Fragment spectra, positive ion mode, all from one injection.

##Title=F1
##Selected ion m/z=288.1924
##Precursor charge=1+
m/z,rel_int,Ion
55.0548,43,C4H7+
70.0655,46,C4H8N+
72.0811,999,C4H10N+
73.0846,39,
84.0810,117,C5H10N+
86.0966,392,C5H12N+
114.0553,51,C5H8NO2+
120.0811,187,C8H10N+
128.0710,50,C6H10NO2+
129.1026,313,C6H13N2O+
130.0658,40,
130.0866,57,C6H12NO2+
130.1230,269,C7H16NO+
132.1024,211,C6H14NO2+
143.1182,138,C7H15N2O+
157.0973,171,C7H13N2O2+
189.1237,220,C8H17N2O3+ (loss of C5H9NO)
Call: Likely formula C13H25N3O4 ([M+H]+, ion C13H26N3O4+). Class: Polypeptides. It comes off at 2.2 min.
Structure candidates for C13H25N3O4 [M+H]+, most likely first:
Val-Gly-Ile, CCC(C)C(NC(=O)CNC(=O)C(N)C(C)C)C(=O)O, p=36%
Val-Gly-Leu, CC(C)CC(NC(=O)CNC(=O)C(N)C(C)C)C(=O)O, p=9%
other, p=55%

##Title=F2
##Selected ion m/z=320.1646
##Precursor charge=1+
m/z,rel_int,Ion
56.0502,72,C3H6N+
60.0450,53,C2H6NO+
61.0112,42,C2H5S+
69.0704,44,C5H9+
70.0655,400,C4H8N+
72.0811,180,C4H10N+
84.0448,34,
84.0810,238,C5H10N+
86.0966,999,C5H12N+
87.1000,45,
104.0530,140,C4H10NS+
110.0717,80,C5H8N3+
113.0711,635,C5H9N2O+
114.0748,43,
116.0709,138,C5H10NO2+
120.0811,306,C8H10N+
126.0921,39,
127.0870,106,C6H11N2O+
129.1027,108,C6H13N2O+
130.0869,60,C6H12NO2+
132.1023,144,C6H14NO2+
133.0324,36,
136.0765,51,C8H10NO+
143.1183,659,C7H15N2O+
144.1220,55,
147.1132,38,
150.0587,247,C5H12NO2S+
161.0746,260,C6H13N2OS+
166.0865,34,
171.1131,100,C8H15N2O2+
176.0715,57,C10H10NO2+
178.0870,63,C10H12NO2+
187.1092,34,
189.0699,50,C7H13N2O2S+
211.0875,37,
304.1173,43,
Call: Likely formula C13H25N3O4S ([M+H]+, ion C13H26N3O4S+). It comes off at 2.2 min.
Structure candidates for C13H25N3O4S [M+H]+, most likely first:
Gly-Leu-Met, CSCCC(NC(=O)C(CC(C)C)NC(=O)CN)C(=O)O, p=21%
Gly-Ile-Met, CCC(C)C(NC(=O)CN)C(=O)NC(CCSC)C(=O)O, p=4%
other, p=75%

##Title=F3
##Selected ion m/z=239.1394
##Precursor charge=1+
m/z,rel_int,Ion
84.0810,86,C5H10N+
89.0599,38,
130.0867,51,C6H12NO2+
134.0969,999,C9H12N+
135.1002,109,
158.0968,46,C11H12N+ (loss of CH7NO3)
162.0553,48,C9H8NO2+ (loss of C3H11NO)
175.1234,222,C11H15N2+ (loss of CH2O2 + H2O)
176.1075,96,C11H14NO+ (loss of CH5NO2)
193.1342,107,C11H17N2O+ (loss of CH2O2)
197.1292,399,C10H17N2O2+ (loss of C2H2O)
198.1326,43,
221.1288,513,C12H17N2O2+ (loss of H2O)
222.1322,79,
239.1393,232,C12H19N2O3+ precursor
Call: Likely formula C12H18N2O3 ([M+H]+, ion C12H19N2O3+). Class: Carboxylic acids and derivatives. It comes off at 2.3 min.
Structure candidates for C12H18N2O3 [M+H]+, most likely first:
CC(=O)NC(CCCCn1cccc1)C(=O)O (in silico), p=13%
CC(=O)c1cccn1CCCCC(N)C(=O)O (in silico), p=6%
other, p=81%

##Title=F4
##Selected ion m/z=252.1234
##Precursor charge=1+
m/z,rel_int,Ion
70.0655,112,C4H8N+
72.0811,211,C4H10N+
81.0701,79,C6H9+
83.0494,57,C5H7O+
84.0810,151,C5H10N+
86.0602,999,C4H8NO+
86.0966,285,C5H12N+
87.0443,177,C4H7O2+
91.8891,72,
104.0709,158,C4H10NO2+
107.0494,375,C7H7O+
107.0856,51,C8H11+
110.0716,56,
111.0442,70,C6H7O2+
116.0709,41,C5H10NO2+
120.0811,302,C8H10N+
121.0651,50,C8H9O+
122.0604,47,C7H8NO+
129.1027,67,
133.1015,58,C10H13+
135.0810,70,C9H11O+
136.0762,41,C8H10NO+
155.0703,65,C8H11O3+ (loss of C5H7NO)
171.1170,47,
173.0812,92,C8H13O4+ (loss of C5H5N)
179.0706,41,C10H11O3+ (loss of C3H7NO)
190.0870,73,C11H12NO2+ (loss of C2H6O2)
191.1069,42,C12H15O2+ (loss of CH3NO2)
206.0817,81,C11H12NO3+ (loss of C2H6O)
206.1179,51,C12H16NO2+ (loss of CH2O2)
217.1073,79,
234.0762,50,
234.1131,52,C13H16NO3+ (loss of H2O)
235.0967,48,C13H15O4+ (loss of NH3)
235.1332,64,
252.1230,227,C13H18NO4+ precursor
Call: Likely formula C13H17NO4 ([M+H]+, ion C13H18NO4+). Class: Carboxylic acids and derivatives. It comes off at 2.3 min.
Structure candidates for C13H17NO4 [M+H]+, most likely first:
O=C(O)CCCNC(=O)CCc1ccc(O)cc1 (in silico), p=20%
4-[[2-(4-methoxyphenyl)acetyl]amino]butanoic acid, COc1ccc(CC(=O)NCCCC(=O)O)cc1, p=5%
other, p=75%

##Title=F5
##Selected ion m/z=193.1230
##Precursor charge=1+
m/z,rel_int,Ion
72.0811,75,
91.0543,111,C7H7+
93.0701,31,
105.0701,118,C8H9+ (loss of C4H8O2)
119.0494,45,C8H7O+ (loss of C4H10O)
124.0760,31,
125.0839,39,
131.0860,95,C10H11+ (loss of C2H6O2)
133.1016,999,C10H13+ (loss of C2H4O2)
134.0969,207,
134.1048,100,
147.1172,70,C11H15+ (loss of CH2O2)
163.0755,72,C10H11O2+ (loss of C2H6)
175.1121,71,C12H15O+ (loss of H2O)
193.1229,146,C12H17O2+ precursor
Call: Composition C12H17O2+; not identified further. It comes off at 2.3 min.
Structure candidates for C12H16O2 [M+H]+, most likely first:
CC(=O)OC1CC2CC1C1CC=CC21, p=10%
C=C(C)C1C=CC2(C)OC(=O)CC2C1, p=6%
other, p=84%

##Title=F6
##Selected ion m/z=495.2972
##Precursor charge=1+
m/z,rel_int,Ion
55.0327,44,
56.0500,105,C3H6N+
58.0657,71,C3H8N+
70.0655,37,C4H8N+
72.0811,72,C4H10N+
84.0810,320,C5H10N+
98.0603,34,C5H8NO+
98.0966,161,C6H12N+
100.0759,434,C5H10NO+
110.0967,45,C7H12N+
112.1124,463,C7H14N+
113.0712,59,C5H9N2O+
113.1158,36,
129.1390,125,C7H17N2+
155.1182,332,C8H15N2O+
156.1215,31,
169.1339,47,C9H17N2O+
171.1496,52,C9H19N2O+
213.0916,97,C14H13O2+
225.0913,154,C15H13O2+
226.0947,31,
229.2024,32,C11H25N4O+
253.0862,93,C16H13O3+
255.1020,27,C16H15O3+
271.0969,131,C16H15O4+
324.1598,45,C20H22NO3+
350.1755,86,C22H24NO3+
368.1855,39,C22H26NO4+
421.2129,95,C25H29N2O4+ (loss of C3H10N2)
452.2549,111,C26H34N3O4+ (loss of C2H5N)
453.2581,36,
466.2707,257,C27H36N3O4+ (loss of CH3N)
467.2739,82,
478.2709,76,C28H36N3O4+ (loss of NH3)
479.2733,29,
495.2972,999,C28H39N4O4+ precursor
Call: Likely formula C28H38N4O4 ([M+H]+, ion C28H39N4O4+). Class: Macrolactams. It comes off at 2.3 min.
Structure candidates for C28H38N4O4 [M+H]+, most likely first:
O=C1CC2NCCCNCCCCN(CCCN1)C(=O)CCc1ccc(O)c(c1)Oc1ccc2cc1 (in silico), p=17%
O=C1CC2NCCCNCCCCN(CCCN1)C(=O)C(Cc1ccc(O)cc1)c1cc2ccc1O (in silico), p=3%
other, p=80%

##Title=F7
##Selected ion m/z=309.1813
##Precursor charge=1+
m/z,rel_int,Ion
70.0655,54,C4H8N+
72.0447,42,C3H6NO+
72.0811,66,C4H10N+
84.0810,34,
86.0966,639,C5H12N+
87.1000,31,
107.0493,36,
123.0443,187,C7H7O2+
128.1073,533,C7H14NO+
129.1104,32,
139.0395,68,C7H7O3+
144.0659,79,C6H10NO3+
145.1339,999,C7H17N2O+
146.1371,86,
165.0549,33,
181.0500,65,C9H9O4+
236.1282,35,
250.1438,89,C14H20NO3+ (loss of C2H5NO)
251.0917,39,
267.1706,87,C14H23N2O3+ (loss of C2H2O)
291.1703,34,
309.1812,413,C16H25N2O4+ precursor
Call: Likely formula C16H24N2O4 ([M+H]+, ion C16H25N2O4+). Class: Phenols. It comes off at 2.3 min.
Structure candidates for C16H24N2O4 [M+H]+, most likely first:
CC(=O)NCCCCCNC(=O)CCc1ccc(O)c(O)c1 (in silico), p=20%
other, p=80%

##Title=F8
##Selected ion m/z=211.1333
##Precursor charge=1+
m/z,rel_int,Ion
67.0546,120,C5H7+
71.0495,518,C4H7O+
79.0545,74,C6H7+
81.0701,110,C6H9+
87.0442,34,
91.0543,255,C7H7+
93.0700,65,C7H9+
105.0701,122,C8H9+
107.0857,55,C8H11+
119.0858,80,C9H11+ (loss of C3H8O3)
121.1014,45,C9H13+ (loss of C3H6O3)
125.0601,59,C7H9O2+ (loss of C5H10O)
131.0859,129,C10H11+ (loss of C2H8O3)
133.0652,45,C9H9O+ (loss of C3H10O2)
133.1016,999,C10H13+ (loss of C2H6O3)
134.1049,112,
147.0808,57,C10H11O+ (loss of C2H8O2)
147.1172,247,C11H15+ (loss of CH2O2 + H2O)
149.0964,75,C10H13O+ (loss of C2H6O2)
149.1327,33,
151.1120,157,C10H15O+ (loss of C2H4O2)
157.1013,35,
165.1277,48,C11H17O+ (loss of CH2O2)
175.1121,252,C12H15O+ (loss of 2 H2O)
176.1154,38,
193.1229,332,C12H17O2+ (loss of H2O)
194.1262,42,
211.1333,69,C12H19O3+ precursor
Call: Likely formula C12H18O3 ([M+H]+, ion C12H19O3+). It comes off at 2.4 min.
Structure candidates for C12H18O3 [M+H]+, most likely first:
Jasmonic acid, CCC=CCC1C(=O)CCC1CC(=O)O, p=40%
other, p=60%

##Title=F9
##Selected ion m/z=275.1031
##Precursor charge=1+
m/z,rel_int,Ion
70.0655,58,C4H8N+
74.0240,68,C2H4NO2+
84.0810,43,C5H10N+
86.0966,151,
118.0654,51,C8H8N+
120.0811,31,
130.0656,113,C9H8N+
132.1022,41,
136.0762,40,
154.0863,46,C8H12NO2+
156.0812,99,C11H10N+
159.0919,978,C10H11N2+
160.0952,125,
168.0811,73,C12H10N+
184.0763,414,C12H10NO+ (loss of C2H5NO3)
185.0796,60,
185.1080,30,
188.0710,75,C11H10NO2+ (loss of C3H5NO2)
202.0869,999,C12H12NO2+ (loss of C2H3NO2)
203.0904,134,
212.0714,43,C13H10NO2+ (loss of CH5NO2)
215.0819,146,C12H11N2O2+ (loss of C2H4O2)
229.0973,76,C13H13N2O2+ (loss of CH2O2)
240.0658,62,C14H10NO3+ (loss of H2O + NH3)
257.0923,167,C14H13N2O3+ (loss of H2O)
258.0769,85,C14H12NO4+ (loss of NH3)
259.0999,33,
275.1029,247,C14H15N2O4+ precursor
Call: Best formula C14H14N2O4 as [M+H]+; not identified further. It comes off at 2.5 min.

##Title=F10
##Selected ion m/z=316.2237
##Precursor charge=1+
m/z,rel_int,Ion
70.0655,31,
72.0812,44,C4H10N+
86.0966,845,C5H12N+
87.1000,45,
120.0811,32,
123.0444,84,C7H7O2+
132.1024,56,C6H14NO2+
149.0601,34,
157.1338,999,C8H17N2O+
158.1371,91,
175.0759,66,
185.1291,224,C9H17N2O2+
299.1279,44,
Call: Likely formula C15H29N3O4 ([M+H]+, ion C15H30N3O4+). It comes off at 2.5 min.
Structure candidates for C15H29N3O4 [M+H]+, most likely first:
Ala-Ile-Ile, CCC(C)C(NC(=O)C(NC(=O)C(C)N)C(C)CC)C(=O)O, p=8%
Ala-Ile-Leu, CCC(C)C(NC(=O)C(C)N)C(=O)NC(CC(C)C)C(=O)O, p=6%
Ala-Leu-Ile, CCC(C)C(NC(=O)C(CC(C)C)NC(=O)C(C)N)C(=O)O, p=5%
Ala-Leu-Leu, CC(C)CC(NC(=O)C(CC(C)C)NC(=O)C(C)N)C(=O)O, p=3%
other, p=78%

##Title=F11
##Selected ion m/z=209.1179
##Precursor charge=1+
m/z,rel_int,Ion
69.0703,107,C5H9+
71.0495,178,C4H7O+
79.0545,154,C6H7+
81.0701,38,
83.0494,38,
91.0543,82,C7H7+
93.0700,168,C7H9+
105.0701,139,C8H9+
107.0493,67,C7H7O+
107.0857,323,C8H11+
117.0701,36,
119.0858,67,C9H11+ (loss of C3H6O3)
121.0651,298,C8H9O+ (loss of C4H8O2)
121.1015,217,C9H13+ (loss of C3H4O3)
125.0601,58,C7H9O2+ (loss of C5H8O)
131.0859,999,C10H11+ (loss of C2H6O3)
132.0893,108,
133.1015,92,C10H13+ (loss of C2H4O3)
135.1172,42,C10H15+ (loss of C2H2O3)
141.0550,36,
145.1015,339,C11H13+ (loss of CH2O2 + H2O)
146.1049,48,
147.0809,40,C10H11O+ (loss of C2H6O2)
147.1172,56,C11H15+ (loss of CH2O3)
149.0600,49,C9H9O2+ (loss of C3H8O)
149.0964,711,C10H13O+ (loss of C2H4O2)
150.0997,78,
151.1120,32,
153.0548,96,C8H9O3+ (loss of C4H8)
163.1119,247,C11H15O+ (loss of CH2O2)
164.1154,31,
165.0913,41,C10H13O2+ (loss of C2H4O)
167.1070,36,
191.1071,301,C12H15O2+ (loss of H2O)
192.1104,41,
209.1177,439,C12H17O3+ precursor
Call: Composition C12H17O3+; not identified further. It comes off at 2.5 min.

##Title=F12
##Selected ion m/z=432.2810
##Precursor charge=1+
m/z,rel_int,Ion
70.0655,129,
72.0811,157,
84.0446,31,
84.0810,87,
86.0966,345,
87.0441,51,C4H7O2+
89.0598,999,C4H9O2+
90.0632,39,
116.0709,49,
120.0811,48,
129.1026,31,
133.0863,575,C6H13O3+
134.0899,46,
141.1027,32,
147.1132,30,
159.0918,49,
177.1126,130,C8H17O4+
183.1136,36,
188.0712,42,C11H10NO2+
215.1392,37,
276.1582,30,
415.2543,98,C18H39O10+ (loss of NH3)
Call: Composition C18H42NO10+; not identified further. Class: Organooxygen compounds. It comes off at 2.5 min.

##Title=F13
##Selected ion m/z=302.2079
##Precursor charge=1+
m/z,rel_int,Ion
75.0556,66,C2H7N2O+
86.0966,771,C5H12N+
87.0999,45,
124.0761,117,C7H10NO+
132.1023,159,C6H14NO2+
143.1183,999,C7H15N2O+
144.1216,75,
161.0599,35,
171.1131,223,C8H15N2O2+
180.1023,499,
Call: Likely formula C14H27N3O4 ([M+H]+, ion C14H28N3O4+). It comes off at 2.5 min.
Structure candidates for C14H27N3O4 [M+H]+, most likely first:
Gly-Ile-Ile, CCC(C)C(NC(=O)C(NC(=O)CN)C(C)CC)C(=O)O, p=7%
Gly-Leu-Ile, CCC(C)C(NC(=O)C(CC(C)C)NC(=O)CN)C(=O)O, p=4%
Gly-Ile-Leu, CCC(C)C(NC(=O)CN)C(=O)NC(CC(C)C)C(=O)O, p=3%
other, p=86%

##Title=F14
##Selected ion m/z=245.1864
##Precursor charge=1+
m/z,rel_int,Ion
55.0548,62,C4H7+
72.0812,999,C4H10N+
73.0845,44,
86.0966,750,C5H12N+
87.1000,35,
132.1024,171,C6H14NO2+
133.1017,34,
146.1180,653,C7H16NO2+ (loss of C5H9NO)
147.1216,40,
185.1654,51,C10H21N2O+ (loss of C2H4O2)
216.1021,33,
228.1022,39,
245.1863,89,C12H25N2O3+ precursor
Call: Likely formula C12H24N2O3 ([M+H]+, ion C12H25N2O3+). Class: Carboxylic acids and derivatives. It comes off at 2.5 min.

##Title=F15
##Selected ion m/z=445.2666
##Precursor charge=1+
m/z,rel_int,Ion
70.0655,89,C4H8N+
72.0811,253,C4H10N+
84.0810,59,C5H10N+
86.0966,999,C5H12N+
87.0999,54,
127.0870,44,C6H11N2O+
142.0867,36,
169.0976,31,
173.1287,50,C8H17N2O2+
185.1656,39,
187.1083,522,C8H15N2O3+
188.1118,44,
215.1029,321,C9H15N2O4+
231.1706,260,C11H23N2O3+
232.1744,31,
328.1869,53,C15H26N3O5+
Call: Likely formula C20H36N4O7 ([M+H]+, ion C20H37N4O7+). It comes off at 2.6 min.

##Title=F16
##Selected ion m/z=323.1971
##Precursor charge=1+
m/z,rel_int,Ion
69.0704,66,C5H9+
70.0655,152,C4H8N+
72.0812,84,C4H10N+
84.0810,129,C5H10N+
86.0603,62,C4H8NO+
86.0966,999,C5H12N+
87.1002,81,
110.0717,51,
116.0711,76,C5H10NO2+
120.0811,95,C8H10N+
123.0444,206,C7H7O2+
124.0760,95,C7H10NO+
136.0766,54,C8H10NO+
137.0463,229,
142.1231,393,C8H16NO+
143.1263,49,
144.0812,48,C10H10N+
153.0552,36,
159.1494,921,C8H19N2O+
160.1531,53,
164.0706,115,C9H10NO2+
165.0553,69,C9H9O3+
166.0870,77,C9H12NO2+
177.0556,55,C10H9O3+
182.0820,69,C9H12NO3+
191.0715,53,C11H11O3+
195.0662,41,C10H11O4+
198.1134,51,C10H16NO3+
202.1085,67,C9H16NO4+
211.1057,232,
250.1439,179,C14H20NO3+ (loss of C3H7NO)
267.1707,242,C14H23N2O3+ (loss of C3H4O)
268.1740,37,
305.1873,53,C17H25N2O3+ (loss of H2O)
306.1337,40,
323.1967,460,C17H27N2O4+ precursor
Call: Ion formula probably C17H27N2O4+. It comes off at 2.6 min.

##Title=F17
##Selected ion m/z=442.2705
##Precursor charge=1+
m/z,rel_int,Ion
72.0811,622,C4H10N+
107.0493,165,C7H7O+
112.1123,34,
114.1028,176,C5H12N3+
115.0869,59,C5H11N2O+
149.0600,51,C9H9O2+
205.1340,177,C12H17N2O+
206.1180,999,C12H16NO2+
207.1214,130,
220.1334,76,C13H18NO2+
223.1443,30,
225.0912,47,C15H13O2+
260.1285,39,
276.2073,61,C16H26N3O+
277.1914,75,C16H25N2O2+
294.2178,52,C16H28N3O2+
338.1753,57,C21H24NO3+
365.1862,57,C22H25N2O3+ (loss of C3H11NO)
366.1703,95,
408.1922,67,
425.2438,48,C25H33N2O4+ (loss of NH3)
442.2704,432,C25H36N3O4+ precursor
Call: Likely formula C25H35N3O4 ([M+H]+, ion C25H36N3O4+). Class: Phenols. It comes off at 2.6 min.
Structure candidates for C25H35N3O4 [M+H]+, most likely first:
NCCCCN(CCCNC(=O)CCc1ccc(O)cc1)C(=O)CCc1ccc(O)cc1 (in silico), p=17%
O=C(CCc1ccc(O)cc1)NCCCCNCCCNC(=O)CCc1ccc(O)cc1 (in silico), p=3%
other, p=80%

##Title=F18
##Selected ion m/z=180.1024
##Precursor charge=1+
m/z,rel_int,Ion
55.0547,37,C4H7+
79.0545,35,C6H7+
81.0701,61,C6H9+ (loss of C4H5NO2)
89.0599,73,
91.8886,34,
93.0701,88,C7H9+ (loss of C3H5NO2)
105.0699,39,C8H9+ (loss of C2H5NO2)
107.0705,55,
107.0857,33,C8H11+ (loss of C2H3NO2)
110.0966,39,C7H12N+ (loss of C3H2O2)
111.0442,33,C6H7O2+ (loss of C4H7N)
111.9686,129,
119.0860,101,C9H11+ (loss of CH3NO2)
120.0812,107,C8H10N+ (loss of C2H4O2)
121.0653,86,C8H9O+ (loss of C2H5NO)
121.0890,48,C8H11N+•
121.1015,148,C9H13+ (loss of CHNO2)
123.0809,36,C8H11O+ (loss of C2H3NO)
129.9793,48,
133.1015,40,
134.0969,35,C9H12N+ (loss of CH2O2)
135.0809,55,C9H11O+ (loss of CH3NO)
135.0920,57,
135.1173,94,
136.0762,300,C8H10NO+ (loss of C2H4O)
136.1126,36,C9H14N+ (loss of CO2)
137.1078,34,
138.0918,143,C8H12NO+ (loss of C2H2O)
139.0394,58,
145.1017,35,
152.0709,59,C8H10NO2+ (loss of C2H4)
162.0914,41,C10H12NO+ (loss of H2O)
163.0869,37,
163.1119,54,
164.0708,423,C9H10NO2+ (loss of CH4)
180.1023,999,C10H14NO2+ precursor
Call: Composition C10H14NO2+; not identified further. Possibly formed in the source. It comes off at 2.7 min.

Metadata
Organism: Homo sapiens
Acquired on: Q Exactive
Preparation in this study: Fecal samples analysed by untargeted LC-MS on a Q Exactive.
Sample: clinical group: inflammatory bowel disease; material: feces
Dataset: IBD Stool Samples Metabolomics
Tags: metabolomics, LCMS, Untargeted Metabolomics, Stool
